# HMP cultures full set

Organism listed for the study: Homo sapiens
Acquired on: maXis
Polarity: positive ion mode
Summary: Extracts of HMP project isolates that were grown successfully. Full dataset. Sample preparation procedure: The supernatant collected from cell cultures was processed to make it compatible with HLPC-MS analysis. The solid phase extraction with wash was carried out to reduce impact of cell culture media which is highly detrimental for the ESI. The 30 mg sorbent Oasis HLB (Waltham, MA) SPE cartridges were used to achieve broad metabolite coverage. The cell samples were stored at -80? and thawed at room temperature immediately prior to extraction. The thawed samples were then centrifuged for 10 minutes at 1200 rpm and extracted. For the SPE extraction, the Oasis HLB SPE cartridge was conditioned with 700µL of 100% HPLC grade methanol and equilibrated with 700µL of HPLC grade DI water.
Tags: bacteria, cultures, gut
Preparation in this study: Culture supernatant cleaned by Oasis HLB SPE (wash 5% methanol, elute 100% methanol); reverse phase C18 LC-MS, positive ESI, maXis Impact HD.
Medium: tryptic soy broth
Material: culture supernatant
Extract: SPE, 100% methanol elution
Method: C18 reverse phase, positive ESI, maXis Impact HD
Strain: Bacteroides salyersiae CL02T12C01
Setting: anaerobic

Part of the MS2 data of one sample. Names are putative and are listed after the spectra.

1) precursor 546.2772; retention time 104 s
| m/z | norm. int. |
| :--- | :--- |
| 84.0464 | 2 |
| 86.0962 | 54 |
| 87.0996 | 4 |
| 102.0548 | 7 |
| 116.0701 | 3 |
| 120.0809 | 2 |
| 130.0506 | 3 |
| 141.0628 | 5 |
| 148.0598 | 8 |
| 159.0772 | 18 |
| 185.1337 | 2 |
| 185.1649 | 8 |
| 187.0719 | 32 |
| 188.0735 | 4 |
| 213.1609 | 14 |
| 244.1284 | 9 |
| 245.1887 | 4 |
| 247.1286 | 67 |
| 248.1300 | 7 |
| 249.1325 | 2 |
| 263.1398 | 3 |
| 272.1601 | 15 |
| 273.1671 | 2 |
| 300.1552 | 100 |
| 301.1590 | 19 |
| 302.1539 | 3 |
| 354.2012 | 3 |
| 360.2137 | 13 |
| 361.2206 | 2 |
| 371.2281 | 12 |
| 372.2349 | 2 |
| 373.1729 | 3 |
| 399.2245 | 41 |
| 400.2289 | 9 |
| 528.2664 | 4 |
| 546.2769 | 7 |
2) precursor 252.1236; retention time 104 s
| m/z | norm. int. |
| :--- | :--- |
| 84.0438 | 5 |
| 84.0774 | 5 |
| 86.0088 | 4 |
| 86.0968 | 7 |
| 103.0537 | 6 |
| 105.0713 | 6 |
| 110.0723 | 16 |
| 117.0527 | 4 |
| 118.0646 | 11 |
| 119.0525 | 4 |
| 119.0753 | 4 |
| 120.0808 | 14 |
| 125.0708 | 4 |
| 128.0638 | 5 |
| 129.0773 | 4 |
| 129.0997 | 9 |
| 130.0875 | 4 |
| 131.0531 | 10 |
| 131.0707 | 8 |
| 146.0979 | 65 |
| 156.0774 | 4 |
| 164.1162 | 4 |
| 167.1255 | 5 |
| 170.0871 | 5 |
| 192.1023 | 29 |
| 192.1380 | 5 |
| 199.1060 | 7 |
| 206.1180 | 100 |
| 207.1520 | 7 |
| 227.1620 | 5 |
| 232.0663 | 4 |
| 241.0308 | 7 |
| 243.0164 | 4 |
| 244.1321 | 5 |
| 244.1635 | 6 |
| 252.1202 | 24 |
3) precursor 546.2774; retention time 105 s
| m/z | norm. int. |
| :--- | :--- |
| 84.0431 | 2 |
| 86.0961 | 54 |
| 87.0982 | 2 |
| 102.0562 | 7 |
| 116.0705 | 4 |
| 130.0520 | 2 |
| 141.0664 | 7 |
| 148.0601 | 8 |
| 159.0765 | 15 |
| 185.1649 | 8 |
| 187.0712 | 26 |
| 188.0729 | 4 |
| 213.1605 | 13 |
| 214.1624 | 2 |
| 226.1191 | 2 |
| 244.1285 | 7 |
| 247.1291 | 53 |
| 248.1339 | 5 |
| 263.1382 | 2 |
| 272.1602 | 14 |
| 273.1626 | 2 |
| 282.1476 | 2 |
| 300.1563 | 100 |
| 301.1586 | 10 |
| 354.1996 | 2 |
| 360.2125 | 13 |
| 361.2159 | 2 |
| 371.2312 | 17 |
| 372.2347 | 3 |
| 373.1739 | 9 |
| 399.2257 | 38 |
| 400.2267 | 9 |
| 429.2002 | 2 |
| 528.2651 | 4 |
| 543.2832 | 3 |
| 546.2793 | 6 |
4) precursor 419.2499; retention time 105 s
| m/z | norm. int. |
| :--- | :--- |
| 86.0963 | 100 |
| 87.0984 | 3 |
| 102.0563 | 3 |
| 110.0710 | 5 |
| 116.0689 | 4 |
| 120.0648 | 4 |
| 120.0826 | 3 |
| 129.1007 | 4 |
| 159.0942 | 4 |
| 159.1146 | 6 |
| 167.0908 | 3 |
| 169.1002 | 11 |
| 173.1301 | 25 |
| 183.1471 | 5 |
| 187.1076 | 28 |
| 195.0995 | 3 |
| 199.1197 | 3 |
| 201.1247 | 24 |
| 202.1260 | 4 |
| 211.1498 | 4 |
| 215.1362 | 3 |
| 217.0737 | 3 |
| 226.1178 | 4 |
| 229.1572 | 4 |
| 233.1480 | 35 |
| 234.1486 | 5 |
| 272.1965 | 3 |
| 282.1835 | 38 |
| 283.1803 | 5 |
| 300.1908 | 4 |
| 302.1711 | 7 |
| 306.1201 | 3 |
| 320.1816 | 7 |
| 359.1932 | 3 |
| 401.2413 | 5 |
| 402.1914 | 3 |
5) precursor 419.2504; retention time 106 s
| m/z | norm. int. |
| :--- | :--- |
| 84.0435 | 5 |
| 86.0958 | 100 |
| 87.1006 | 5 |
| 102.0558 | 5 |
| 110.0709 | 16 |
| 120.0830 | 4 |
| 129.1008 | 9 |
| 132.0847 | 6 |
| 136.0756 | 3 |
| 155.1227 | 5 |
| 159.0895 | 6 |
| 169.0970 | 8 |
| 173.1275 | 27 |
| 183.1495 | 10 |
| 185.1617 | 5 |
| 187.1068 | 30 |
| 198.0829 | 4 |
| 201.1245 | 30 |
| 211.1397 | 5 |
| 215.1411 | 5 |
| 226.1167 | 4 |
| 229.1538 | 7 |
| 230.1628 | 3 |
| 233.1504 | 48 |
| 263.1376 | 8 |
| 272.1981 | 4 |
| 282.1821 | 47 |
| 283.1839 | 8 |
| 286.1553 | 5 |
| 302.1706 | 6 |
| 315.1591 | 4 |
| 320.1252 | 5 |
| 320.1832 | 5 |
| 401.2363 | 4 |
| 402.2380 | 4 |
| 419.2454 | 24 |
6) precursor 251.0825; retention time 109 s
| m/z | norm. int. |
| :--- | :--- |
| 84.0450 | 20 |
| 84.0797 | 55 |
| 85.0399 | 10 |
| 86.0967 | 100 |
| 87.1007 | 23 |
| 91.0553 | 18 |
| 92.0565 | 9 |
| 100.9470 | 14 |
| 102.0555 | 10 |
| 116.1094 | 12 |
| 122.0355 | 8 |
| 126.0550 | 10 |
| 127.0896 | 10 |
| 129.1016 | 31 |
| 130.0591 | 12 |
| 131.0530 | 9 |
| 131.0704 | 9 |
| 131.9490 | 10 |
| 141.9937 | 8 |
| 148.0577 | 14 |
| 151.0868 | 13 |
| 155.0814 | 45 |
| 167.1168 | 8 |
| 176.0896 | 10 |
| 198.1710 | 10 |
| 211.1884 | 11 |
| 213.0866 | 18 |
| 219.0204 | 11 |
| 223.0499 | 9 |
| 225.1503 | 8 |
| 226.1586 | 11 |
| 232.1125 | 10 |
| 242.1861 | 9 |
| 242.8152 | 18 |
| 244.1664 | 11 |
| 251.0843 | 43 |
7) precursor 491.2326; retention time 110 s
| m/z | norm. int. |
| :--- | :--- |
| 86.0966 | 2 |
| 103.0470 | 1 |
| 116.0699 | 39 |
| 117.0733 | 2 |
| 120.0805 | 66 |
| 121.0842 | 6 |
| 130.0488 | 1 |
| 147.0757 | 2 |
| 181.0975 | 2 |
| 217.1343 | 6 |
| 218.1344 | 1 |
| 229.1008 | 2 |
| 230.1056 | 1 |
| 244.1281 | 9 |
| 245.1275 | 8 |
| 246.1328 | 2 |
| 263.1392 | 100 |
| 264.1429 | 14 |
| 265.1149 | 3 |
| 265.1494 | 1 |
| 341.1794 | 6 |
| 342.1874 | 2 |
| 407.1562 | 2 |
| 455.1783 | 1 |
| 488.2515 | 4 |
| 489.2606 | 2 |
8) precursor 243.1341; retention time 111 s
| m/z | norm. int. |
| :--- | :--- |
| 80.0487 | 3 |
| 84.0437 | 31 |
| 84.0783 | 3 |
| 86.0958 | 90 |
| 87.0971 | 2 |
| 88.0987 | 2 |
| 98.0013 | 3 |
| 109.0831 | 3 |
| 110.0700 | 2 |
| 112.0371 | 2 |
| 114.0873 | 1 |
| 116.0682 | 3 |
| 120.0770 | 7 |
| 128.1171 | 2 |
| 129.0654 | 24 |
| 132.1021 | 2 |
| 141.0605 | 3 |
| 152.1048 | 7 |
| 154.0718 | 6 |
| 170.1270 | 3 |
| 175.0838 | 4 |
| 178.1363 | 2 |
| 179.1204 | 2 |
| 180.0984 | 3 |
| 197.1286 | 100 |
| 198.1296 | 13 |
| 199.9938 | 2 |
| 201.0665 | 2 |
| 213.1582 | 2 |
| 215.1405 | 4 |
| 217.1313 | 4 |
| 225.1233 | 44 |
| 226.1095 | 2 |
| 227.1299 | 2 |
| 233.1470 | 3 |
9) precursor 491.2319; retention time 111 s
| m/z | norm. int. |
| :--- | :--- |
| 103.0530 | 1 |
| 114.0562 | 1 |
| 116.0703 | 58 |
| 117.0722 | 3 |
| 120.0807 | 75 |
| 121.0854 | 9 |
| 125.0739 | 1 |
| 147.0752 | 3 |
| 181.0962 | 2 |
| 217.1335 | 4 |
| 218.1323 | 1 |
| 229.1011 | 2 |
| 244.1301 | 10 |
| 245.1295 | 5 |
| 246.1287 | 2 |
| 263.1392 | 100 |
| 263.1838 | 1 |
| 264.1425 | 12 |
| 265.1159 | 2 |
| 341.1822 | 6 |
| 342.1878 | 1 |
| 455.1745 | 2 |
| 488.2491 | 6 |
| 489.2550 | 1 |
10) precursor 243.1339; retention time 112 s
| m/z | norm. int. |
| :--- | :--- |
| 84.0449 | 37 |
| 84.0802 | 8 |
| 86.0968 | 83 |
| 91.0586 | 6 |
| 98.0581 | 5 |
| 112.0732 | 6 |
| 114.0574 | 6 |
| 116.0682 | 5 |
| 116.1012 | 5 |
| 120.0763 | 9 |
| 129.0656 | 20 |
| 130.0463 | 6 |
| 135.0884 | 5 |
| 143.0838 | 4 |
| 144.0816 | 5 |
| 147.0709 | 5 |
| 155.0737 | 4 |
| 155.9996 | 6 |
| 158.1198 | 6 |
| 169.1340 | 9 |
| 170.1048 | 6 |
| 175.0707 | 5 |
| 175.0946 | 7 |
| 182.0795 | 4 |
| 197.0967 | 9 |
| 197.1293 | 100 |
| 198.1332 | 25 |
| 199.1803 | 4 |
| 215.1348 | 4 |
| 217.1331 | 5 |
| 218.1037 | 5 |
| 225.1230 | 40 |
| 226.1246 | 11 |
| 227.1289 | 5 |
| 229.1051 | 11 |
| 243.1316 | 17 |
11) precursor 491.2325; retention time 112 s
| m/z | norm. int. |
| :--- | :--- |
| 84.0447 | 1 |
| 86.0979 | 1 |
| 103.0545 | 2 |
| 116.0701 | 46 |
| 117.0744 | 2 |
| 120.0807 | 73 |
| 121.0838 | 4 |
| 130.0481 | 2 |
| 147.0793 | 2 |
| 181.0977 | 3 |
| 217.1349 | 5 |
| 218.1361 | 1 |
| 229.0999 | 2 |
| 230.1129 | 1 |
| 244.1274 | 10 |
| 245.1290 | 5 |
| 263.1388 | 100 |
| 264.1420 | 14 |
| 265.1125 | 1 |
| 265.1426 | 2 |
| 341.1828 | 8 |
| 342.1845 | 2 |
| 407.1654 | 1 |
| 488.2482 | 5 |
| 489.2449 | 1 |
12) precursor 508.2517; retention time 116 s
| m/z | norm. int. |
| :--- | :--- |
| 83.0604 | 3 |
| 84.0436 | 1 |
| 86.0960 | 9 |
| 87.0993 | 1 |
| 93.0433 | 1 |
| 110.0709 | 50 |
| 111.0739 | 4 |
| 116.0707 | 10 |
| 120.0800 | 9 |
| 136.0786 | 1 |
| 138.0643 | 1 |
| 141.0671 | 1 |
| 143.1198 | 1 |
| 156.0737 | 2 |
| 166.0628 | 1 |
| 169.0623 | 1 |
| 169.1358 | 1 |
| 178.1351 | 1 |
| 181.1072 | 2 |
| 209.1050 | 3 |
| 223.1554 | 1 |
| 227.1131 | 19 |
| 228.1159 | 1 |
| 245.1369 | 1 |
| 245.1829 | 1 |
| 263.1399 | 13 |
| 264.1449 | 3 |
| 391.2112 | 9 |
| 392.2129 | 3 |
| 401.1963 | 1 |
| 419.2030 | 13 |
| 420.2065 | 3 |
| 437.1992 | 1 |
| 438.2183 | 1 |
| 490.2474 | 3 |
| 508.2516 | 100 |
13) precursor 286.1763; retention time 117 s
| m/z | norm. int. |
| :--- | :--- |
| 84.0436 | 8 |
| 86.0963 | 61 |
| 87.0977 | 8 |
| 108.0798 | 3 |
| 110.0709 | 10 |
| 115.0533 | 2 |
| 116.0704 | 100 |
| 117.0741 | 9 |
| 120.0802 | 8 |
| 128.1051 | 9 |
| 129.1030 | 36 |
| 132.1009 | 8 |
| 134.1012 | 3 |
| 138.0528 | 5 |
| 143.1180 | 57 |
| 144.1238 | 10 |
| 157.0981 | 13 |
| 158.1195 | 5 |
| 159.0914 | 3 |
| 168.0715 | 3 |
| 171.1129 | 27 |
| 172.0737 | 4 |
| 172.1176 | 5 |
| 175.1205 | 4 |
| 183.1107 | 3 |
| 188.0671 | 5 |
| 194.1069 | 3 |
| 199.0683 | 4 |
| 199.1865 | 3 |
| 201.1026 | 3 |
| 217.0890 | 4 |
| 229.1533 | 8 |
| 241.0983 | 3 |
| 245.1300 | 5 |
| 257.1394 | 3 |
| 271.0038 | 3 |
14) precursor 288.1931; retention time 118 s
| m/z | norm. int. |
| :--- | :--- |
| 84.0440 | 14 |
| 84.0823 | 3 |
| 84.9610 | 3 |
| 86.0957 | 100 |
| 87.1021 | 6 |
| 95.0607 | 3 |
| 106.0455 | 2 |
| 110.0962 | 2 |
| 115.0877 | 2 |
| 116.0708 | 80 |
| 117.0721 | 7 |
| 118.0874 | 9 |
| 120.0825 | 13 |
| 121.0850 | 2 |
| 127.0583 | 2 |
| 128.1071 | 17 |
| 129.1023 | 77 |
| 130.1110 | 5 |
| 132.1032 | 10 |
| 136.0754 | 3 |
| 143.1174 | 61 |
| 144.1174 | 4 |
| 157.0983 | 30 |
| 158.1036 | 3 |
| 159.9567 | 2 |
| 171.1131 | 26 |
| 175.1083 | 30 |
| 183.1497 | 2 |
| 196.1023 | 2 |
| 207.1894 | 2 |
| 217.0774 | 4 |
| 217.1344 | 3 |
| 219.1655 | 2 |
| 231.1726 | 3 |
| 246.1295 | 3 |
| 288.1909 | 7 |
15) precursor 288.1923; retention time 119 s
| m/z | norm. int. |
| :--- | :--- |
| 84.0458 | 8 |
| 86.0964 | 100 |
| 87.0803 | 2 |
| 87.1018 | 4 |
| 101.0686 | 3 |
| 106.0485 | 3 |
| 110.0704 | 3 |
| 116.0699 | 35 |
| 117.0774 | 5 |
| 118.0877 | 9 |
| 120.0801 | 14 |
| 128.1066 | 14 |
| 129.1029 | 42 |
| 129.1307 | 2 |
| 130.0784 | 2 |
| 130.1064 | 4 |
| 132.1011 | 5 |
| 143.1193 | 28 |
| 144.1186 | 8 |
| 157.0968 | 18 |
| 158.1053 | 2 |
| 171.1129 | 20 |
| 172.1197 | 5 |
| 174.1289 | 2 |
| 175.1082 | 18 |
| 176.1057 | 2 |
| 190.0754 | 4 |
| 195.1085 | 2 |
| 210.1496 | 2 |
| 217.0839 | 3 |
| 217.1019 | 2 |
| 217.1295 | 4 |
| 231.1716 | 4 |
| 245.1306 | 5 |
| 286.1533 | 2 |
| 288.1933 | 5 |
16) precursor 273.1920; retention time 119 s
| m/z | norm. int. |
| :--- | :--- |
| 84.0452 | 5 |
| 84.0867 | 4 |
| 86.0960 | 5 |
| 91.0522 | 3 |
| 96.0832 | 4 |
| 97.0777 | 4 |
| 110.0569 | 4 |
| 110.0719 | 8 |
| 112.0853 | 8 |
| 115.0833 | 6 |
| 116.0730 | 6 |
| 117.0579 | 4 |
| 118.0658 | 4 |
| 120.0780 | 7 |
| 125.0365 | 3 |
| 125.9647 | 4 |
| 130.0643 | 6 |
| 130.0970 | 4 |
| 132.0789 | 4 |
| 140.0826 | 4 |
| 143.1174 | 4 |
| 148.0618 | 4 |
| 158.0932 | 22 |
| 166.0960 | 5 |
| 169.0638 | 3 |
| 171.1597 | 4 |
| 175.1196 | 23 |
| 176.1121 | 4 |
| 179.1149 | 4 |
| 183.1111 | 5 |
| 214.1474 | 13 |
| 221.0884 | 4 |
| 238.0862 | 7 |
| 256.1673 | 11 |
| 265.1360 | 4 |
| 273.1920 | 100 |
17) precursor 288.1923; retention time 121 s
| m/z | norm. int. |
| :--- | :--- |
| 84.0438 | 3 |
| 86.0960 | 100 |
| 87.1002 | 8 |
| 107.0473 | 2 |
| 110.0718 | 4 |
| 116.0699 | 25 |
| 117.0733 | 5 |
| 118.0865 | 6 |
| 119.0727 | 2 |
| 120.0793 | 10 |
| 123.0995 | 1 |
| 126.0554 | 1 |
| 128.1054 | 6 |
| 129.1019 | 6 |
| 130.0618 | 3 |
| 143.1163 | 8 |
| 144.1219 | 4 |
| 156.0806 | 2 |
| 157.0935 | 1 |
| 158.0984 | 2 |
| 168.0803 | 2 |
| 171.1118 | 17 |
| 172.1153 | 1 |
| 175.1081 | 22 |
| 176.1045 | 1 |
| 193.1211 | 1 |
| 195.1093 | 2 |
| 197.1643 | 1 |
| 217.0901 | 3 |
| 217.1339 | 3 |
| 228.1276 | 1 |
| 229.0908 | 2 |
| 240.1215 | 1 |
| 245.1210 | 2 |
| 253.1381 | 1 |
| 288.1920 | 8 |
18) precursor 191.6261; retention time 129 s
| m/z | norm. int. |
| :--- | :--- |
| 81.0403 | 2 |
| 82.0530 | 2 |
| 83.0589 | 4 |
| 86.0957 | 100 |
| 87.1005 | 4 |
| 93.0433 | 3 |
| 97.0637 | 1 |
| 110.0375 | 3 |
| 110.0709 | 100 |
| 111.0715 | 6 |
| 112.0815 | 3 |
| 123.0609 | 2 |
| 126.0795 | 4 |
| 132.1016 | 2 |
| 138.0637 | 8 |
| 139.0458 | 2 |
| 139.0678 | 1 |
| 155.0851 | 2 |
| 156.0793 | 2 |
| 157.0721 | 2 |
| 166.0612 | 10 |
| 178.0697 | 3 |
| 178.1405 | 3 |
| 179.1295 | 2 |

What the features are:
1 (546.2772): C23H40N5O10+; most likely C23H39N5O10 as [M+H]+. No structure assigned. Estimated probability 0.99.
Peak formulas, by exact mass: 528.2664 C23H38N5O9+ (H2O lost) | 300.1552 C13H22N3O5+ | 272.1601 C12H22N3O4+ | 247.1286 C10H19N2O5+ | 244.1284 C10H18N3O4+ | 213.1609 C11H21N2O2+ | 187.0719 C7H11N2O4+ | 185.1649 C10H21N2O+ | 159.0772 C6H11N2O3+ | 148.0598 C5H10NO4+ | 102.0548 C4H8NO2+ | 86.0962 C5H12N+
2 (252.1236): The ion is C13H18NO4+. Possibly formed in the source.
Peak formulas, by exact mass: 252.1202 precursor | 206.1180 C12H16NO2+ (CH2O2 lost) | 192.1023 C11H14NO2+ (C2H4O2 lost) | 131.0707 C6H11O3+ (C7H7NO lost) | 120.0808 C8H10N+ (C5H8O4 lost) | 118.0646 C8H8N+ (C5H10O4 lost) | 103.0537 C8H7+ (C5H11NO4 lost) | 86.0968 C5H12N+ (C8H6O4 lost) | 84.0438 C4H6NO+ (C9H12O3 lost)
3 (546.2774): C23H40N5O10+; most likely C23H39N5O10 as [M+H]+. No structure assigned.
Peak formulas, by exact mass: 546.2793 precursor | 371.2312 C22H31N2O3+ (CH9N3O7 lost) | 360.2125 C16H30N3O6+ (C7H10N2O4 lost) | 272.1602 C12H22N3O4+ | 247.1291 C10H19N2O5+ | 244.1285 C10H18N3O4+ | 213.1605 C11H21N2O2+ | 187.0712 C7H11N2O4+ | 185.1649 C10H21N2O+ | 159.0765 C6H11N2O3+ | 148.0601 C5H10NO4+ | 141.0664 C6H9N2O2+ | 86.0961 C5H12N+
4 (419.2499): C18H35N4O7+; most likely C18H34N4O7 as [M+H]+. No structure assigned. Estimated probability 0.97.
Chance of each structure for C18H34N4O7 [M+H]+: CC(C)CC(NC(=O)C(CO)NC(=O)C(N)C(C)C)C(=O)NC(C(=O)O)C(C)O (in silico) 8% | CCC(C)C(NC(=O)C(CO)NC(=O)C(N)C(C)C)C(=O)NC(C(=O)O)C(C)O (in silico) 4% | not listed 88%
Peak formulas, by exact mass: 401.2413 C18H33N4O6+ (H2O lost) | 320.1816 C13H26N3O6+ (C5H9NO lost) | 302.1711 C13H24N3O5+ (C5H11NO2 lost) | 300.1908 C14H26N3O4+ (C4H9NO3 lost) | 233.1480 C10H21N2O4+ (C8H14N2O3 lost) | 201.1247 C12H15N3+• | 187.1076 C8H15N2O3+ | 169.1002 C13H13+ | 120.0648 C4H10NO3+ | 110.0710 C5H8N3+ | 86.0963 C5H12N+
5 (419.2504): C18H35N4O7+; most likely C18H34N4O7 as [M+H]+. No structure assigned. Estimated probability 0.95.
Chance of each structure for C18H34N4O7 [M+H]+: CC(C)CC(NC(=O)C(CO)NC(=O)C(N)C(C)C)C(=O)NC(C(=O)O)C(C)O (in silico) 7% | CCC(C)C(NC(=O)C(CO)NC(=O)C(N)C(C)C)C(=O)NC(C(=O)O)C(C)O (in silico) 3% | not listed 90%
Peak formulas, by exact mass: 419.2454 precursor | 401.2363 C18H33N4O6+ (H2O lost) | 302.1706 C13H24N3O5+ (C5H11NO2 lost) | 286.1553 C16H20N3O2+ (C2H15NO5 lost) | 233.1504 C10H21N2O4+ (C8H14N2O3 lost) | 229.1538 C11H21N2O3+ (C7H14N2O4 lost) | 226.1167 C10H16N3O3+ (C8H19NO4 lost) | 211.1397 C6H19N4O4+ | 201.1245 C9H17N2O3+ | 187.1068 C8H15N2O3+ | 183.1495 C10H19N2O+ | 173.1275 C8H17N2O2+ | 169.0970 C8H13N2O2+ | 129.1008 C6H13N2O+ | 110.0709 C5H8N3+ | 102.0558 C4H8NO2+ | 86.0958 C5H12N+ | 84.0435 C4H6NO+
6 (251.0825): C10H16N2NaO2S+; most likely C10H16N2O2S as [M+Na]+. No structure assigned. Another ion of the same compound would help confirm this.
Peak formulas, by exact mass: 251.0843 precursor | 223.0499 C8H12N2NaO2S+ (C2H4 lost) | 167.1168 C9H15N2O+ (CHNaOS lost) | 155.0814 C7H11N2O2+ (C3H5NaS lost) | 151.0868 C8H11N2O+ (C2H5NaOS lost) | 141.9937 C3H5NNaO2S+ (C7H11N lost) | 131.0530 C6H11OS+ (C4H5N2NaO lost) | 129.1016 C6H13N2O+ (C4H3NaOS lost) | 126.0550 C6H8NO2+ (C4H8NNaS lost) | 102.0555 C4H8NO2+ (C6H8NNaS lost) | 91.0553 C7H7+ (C3H9N2NaO2S lost) | 86.0967 C5H12N+ (C5H4NNaO2S lost) | 85.0399 C3H5N2O+ (C7H11NaOS lost) | 84.0797 C5H10N+ (C5H6NNaO2S lost) | 84.0450 C4H6NO+ (C6H10NNaOS lost)
7 (491.2326): C24H35N4O5S+; most likely C24H34N4O5S as [M+H]+. No structure assigned. Likely class: Polypeptides. Estimated probability 0.99.
Chance of each structure for C24H34N4O5S [M+H]+: CSCCC(NC(=O)C1CCCN1)C(=O)NC(Cc1ccccc1)C(=O)N1CCCC1C(=O)O (in silico) 15% | not listed 85%
Peak formulas, by exact mass: 263.1392 C14H19N2O3+ | 245.1275 C14H17N2O2+ | 244.1281 C10H18N3O4+ | 217.1343 C13H17N2O+ | 120.0805 C8H10N+ | 116.0699 C5H10NO2+
8 (243.1341): C11H19N2O4+; most likely C11H18N2O4 as [M+H]+. No structure assigned. Estimated probability 0.82.
Chance of each structure for C11H18N2O4 [M+H]+: 3-(5-butan-2-yl-3,6-dioxopiperazin-2-yl)propanoic acid, CCC(C)C1NC(=O)C(CCC(=O)O)NC1=O 7% | PyroglutamylIsoleucine, CCC(C)C(NC(=O)C1CCC(=O)N1)C(=O)O 6% | Pyroglutamylleucine, CC(C)CC(NC(=O)C1CCC(=O)N1)C(=O)O 5% | not listed 82%
Peak formulas, by exact mass: 225.1233 C11H17N2O3+ (H2O lost) | 197.1286 C10H17N2O2+ (CH2O2 lost) | 129.0654 C5H9N2O2+ (C6H10O2 lost) | 86.0958 C5H12N+ (C6H7NO4 lost) | 84.0437 C4H6NO+ (C7H13NO3 lost)
9 (491.2319): C24H35N4O5S+; most likely C24H34N4O5S as [M+H]+. No structure assigned.
Chance of each structure for C24H34N4O5S [M+H]+: CSCCC(NC(=O)C1CCCN1)C(=O)NC(Cc1ccccc1)C(=O)N1CCCC1C(=O)O (in silico) 15% | not listed 85%
Peak formulas, by exact mass: 263.1392 C14H19N2O3+ | 217.1335 C13H17N2O+ | 120.0807 C8H10N+ | 116.0703 C5H10NO2+
10 (243.1339): C11H19N2O4+; most likely C11H18N2O4 as [M+H]+. No structure assigned.
Chance of each structure for C11H18N2O4 [M+H]+: CC(C)CC1NC(=O)C(CCC(=O)O)NC1=O 38% | Pyroglutamylleucine, CC(C)CC(NC(=O)C1CCC(=O)N1)C(=O)O 6% | 3-(5-butan-2-yl-3,6-dioxopiperazin-2-yl)propanoic acid, CCC(C)C1NC(=O)C(CCC(=O)O)NC1=O 6% | not listed 50%
Peak formulas, by exact mass: 243.1316 precursor | 225.1230 C11H17N2O3+ (H2O lost) | 197.1293 C10H17N2O2+ (CH2O2 lost) | 175.0707 C6H11N2O4+ (C5H8 lost) | 169.1340 C9H17N2O+ (C2H2O3 lost) | 144.0816 C10H10N+ (CH9NO4 lost) | 129.0656 C5H9N2O2+ (C6H10O2 lost) | 86.0968 C5H12N+ (C6H7NO4 lost) | 84.0802 C5H10N+ (C6H9NO4 lost) | 84.0449 C4H6NO+ (C7H13NO3 lost)
11 (491.2325): C24H35N4O5S+; most likely C24H34N4O5S as [M+H]+. No structure assigned. Estimated probability 0.99.
Chance of each structure for C24H34N4O5S [M+H]+: CSCCC(NC(=O)C1CCCN1)C(=O)NC(Cc1ccccc1)C(=O)N1CCCC1C(=O)O (in silico) 15% | not listed 85%
Peak formulas, by exact mass: 263.1388 C14H19N2O3+ | 245.1290 C14H17N2O2+ | 120.0807 C8H10N+ | 116.0701 C5H10NO2+
12 (508.2517): C22H34N7O7+; most likely C22H33N7O7 as [M+H]+. No structure assigned. Estimated probability 0.91.
Chance of each structure for C22H33N7O7 [M+H]+: CCC(C)C(NC(=O)CNC(=O)C1CCC(=O)N1)C(=O)NC(Cc1cnc[nH]1)C(=O)NC(C)C(=O)O (in silico) 21% | not listed 79%
Peak formulas, by exact mass: 508.2516 precursor | 419.2030 C19H27N6O5+ (C3H7NO2 lost) | 263.1399 C14H19N2O3+ | 120.0800 C8H10N+ | 116.0707 C5H10NO2+ | 110.0709 C5H8N3+ | 86.0960 C5H12N+ | 83.0604 C4H7N2+
13 (286.1763): C13H24N3O4+; most likely C13H23N3O4 as [M+H]+. No structure assigned.
Chance of each structure for C13H23N3O4 [M+H]+: Gly-Leu-Pro, CC(C)CC(NC(=O)CN)C(=O)N1CCCC1C(=O)O 26% | Gly-Ile-Pro, CCC(C)C(NC(=O)CN)C(=O)N1CCCC1C(=O)O 11% | CC(C)CC(N)C(=O)NCC(=O)N1CCCC1C(=O)O 5% | not listed 58%
Peak formulas, by exact mass: 229.1533 C11H21N2O3+ (C2H3NO lost) | 188.0671 C6H10N3O4+ (C7H14 lost) | 171.1129 C8H15N2O2+ (C5H9NO2 lost) | 157.0981 C7H13N2O2+ (C6H11NO2 lost) | 143.1180 C7H15N2O+ (C6H9NO3 lost) | 132.1009 C6H14NO2+ (C7H10N2O2 lost) | 129.1030 C6H13N2O+ (C7H11NO3 lost) | 120.0802 C8H10N+ (C5H14N2O4 lost) | 116.0704 C5H10NO2+ (C8H14N2O2 lost) | 110.0709 C5H8N3+ (C8H16O4 lost) | 86.0963 C5H12N+ | 84.0436 C4H6NO+
14 (288.1931): C13H26N3O4+; most likely C13H25N3O4 as [M+H]+. No structure assigned.
Chance of each structure for C13H25N3O4 [M+H]+: Gly-Val-Leu, CC(C)CC(NC(=O)C(NC(=O)CN)C(C)C)C(=O)O 10% | Gly-Leu-Val, CC(C)CC(NC(=O)CN)C(=O)NC(C(=O)O)C(C)C 8% | Leu-Gly-Val, CC(C)CC(N)C(=O)NCC(=O)NC(C(=O)O)C(C)C 7% | Gly-Ile-Val, CCC(C)C(NC(=O)CN)C(=O)NC(C(=O)O)C(C)C 6% | Gly-Val-Ile, CCC(C)C(NC(=O)C(NC(=O)CN)C(C)C)C(=O)O 5% | not listed 64%
Peak formulas, by exact mass: 288.1909 precursor | 175.1083 C7H15N2O3+ (C6H11NO lost) | 171.1131 C8H15N2O2+ (C5H11NO2 lost) | 143.1174 C7H15N2O+ (C6H11NO3 lost) | 129.1023 C6H13N2O+ (C7H13NO3 lost) | 128.1071 C7H14NO+ (C6H12N2O3 lost) | 116.0708 C5H10NO2+ (C8H16N2O2 lost) | 86.0957 C5H12N+ | 84.0440 C4H6NO+
15 (288.1923): C13H26N3O4+; most likely C13H25N3O4 as [M+H]+. No structure assigned.
Chance of each structure for C13H25N3O4 [M+H]+: Gly-Ile-Val, CCC(C)C(NC(=O)CN)C(=O)NC(C(=O)O)C(C)C 17% | Gly-Leu-Val, CC(C)CC(NC(=O)CN)C(=O)NC(C(=O)O)C(C)C 9% | Gly-Val-Ile, CCC(C)C(NC(=O)C(NC(=O)CN)C(C)C)C(=O)O 3% | not listed 71%
Peak formulas, by exact mass: 288.1933 precursor | 175.1082 C7H15N2O3+ (C6H11NO lost) | 171.1129 C8H15N2O2+ (C5H11NO2 lost) | 157.0968 C7H13N2O2+ (C6H13NO2 lost) | 132.1011 C6H14NO2+ (C7H12N2O2 lost) | 129.1029 C6H13N2O+ (C7H13NO3 lost) | 128.1066 C7H14NO+ (C6H12N2O3 lost) | 120.0801 C8H10N+ (C5H16N2O4 lost) | 116.0699 C5H10NO2+ (C8H16N2O2 lost) | 86.0964 C5H12N+
16 (273.1920): C12H25N4O3+; most likely C12H24N4O3 as [M+H]+. No structure assigned. Estimated probability 0.97.
Chance of each structure for C12H24N4O3 [M+H]+: Arg-C6:0, CCCCCC(=O)NC(CCCNC(=N)N)C(=O)O (in silico) 10% | CC(C)CCC(=O)NC(CCCNC(=N)N)C(=O)O (in silico) 3% | not listed 87%
Peak formulas, by exact mass: 273.1920 precursor | 183.1111 C9H15N2O2+ (C3H10N2O lost) | 179.1149 C5H15N4O3+ (C7H10 lost) | 175.1196 C6H15N4O2+ (C6H10O lost) | 171.1597 C8H19N4+ (C4H6O3 lost) | 148.0618 C8H8N2O+• | 143.1174 C7H15N2O+ (C5H10N2O2 lost) | 130.0970 C5H12N3O+ (C7H13NO2 lost) | 130.0643 C9H8N+ (C3H17N3O3 lost) | 118.0658 C8H8N+ (C4H17N3O3 lost) | 117.0579 C8H7N+• | 110.0719 C5H8N3+ (C7H17NO3 lost) | 86.0960 C5H12N+ (C7H13N3O3 lost) | 84.0452 C4H6NO+ (C8H19N3O2 lost)
17 (288.1923): C13H26N3O4+; most likely C13H25N3O4 as [M+H]+. No structure assigned. Estimated probability 0.96.
Chance of each structure for C13H25N3O4 [M+H]+: Leu-Gly-Val, CC(C)CC(N)C(=O)NCC(=O)NC(C(=O)O)C(C)C 28% | Ile-Gly-Val, CCC(C)C(N)C(=O)NCC(=O)NC(C(=O)O)C(C)C 17% | not listed 55%
Peak formulas, by exact mass: 288.1920 precursor | 175.1081 C7H15N2O3+ (C6H11NO lost) | 171.1118 C8H15N2O2+ (C5H11NO2 lost) | 129.1019 C6H13N2O+ (C7H13NO3 lost) | 118.0865 C5H12NO2+ (C8H14N2O2 lost) | 116.0699 C5H10NO2+ (C8H16N2O2 lost) | 110.0718 C5H8N3+ (C8H18O4 lost) | 86.0960 C5H12N+
18 (191.6261): Unassigned.
